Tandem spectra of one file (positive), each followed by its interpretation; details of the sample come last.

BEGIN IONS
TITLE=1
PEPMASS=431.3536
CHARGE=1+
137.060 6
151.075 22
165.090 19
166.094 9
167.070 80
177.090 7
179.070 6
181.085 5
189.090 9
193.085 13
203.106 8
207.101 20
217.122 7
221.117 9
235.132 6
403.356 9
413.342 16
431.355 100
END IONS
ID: The ion is C28H47O3+. Confidence 0.99. Elutes at 5.4 min.
Annotated peaks: 137.060: C8H9O2+; 151.075: C9H11O2+; 165.090: C10H13O2+; 167.070: C9H11O3+; 177.090: C11H13O2+; 179.070: C10H11O3+; 181.085: C10H13O3+; 189.090: C12H13O2+; 193.085: C11H13O3+; 203.106: C13H15O2+; 207.101: C12H15O3+; 217.122: C14H17O2+; 221.117: C13H17O3+; 235.132: C14H19O3+ loss of C14H28; 403.356: C27H47O2+ loss of CO; 413.342: C28H45O2+ loss of H2O; 431.355: precursor

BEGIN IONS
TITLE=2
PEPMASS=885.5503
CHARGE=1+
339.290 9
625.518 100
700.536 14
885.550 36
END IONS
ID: Ion C47H82O13P+, likely [M+H]+ of C47H81O13P; structure open. Confidence 1.00. Elutes at 5.4 min.
Annotated peaks: 339.290: C21H39O3+; 885.550: precursor

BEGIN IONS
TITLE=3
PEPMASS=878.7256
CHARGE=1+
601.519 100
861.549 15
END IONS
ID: The ion is C56H96NO6+. This ion alone may not settle the call. Confidence 0.93. Elutes at 5.4 min.
Annotated peaks: 601.519: C39H69O4+

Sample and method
Species: Rattus norvegicus
Study design: Plasma from obese breast cancer survivors in a clinical weight loss study (low carbohydrate or low fat diet) was profiled by LC-MS, alongside rat plasma and mammary fat pad tissue from a parallel weight loss model.
Material: mammary gland fat pad
Method: QTOF positive mode
Project: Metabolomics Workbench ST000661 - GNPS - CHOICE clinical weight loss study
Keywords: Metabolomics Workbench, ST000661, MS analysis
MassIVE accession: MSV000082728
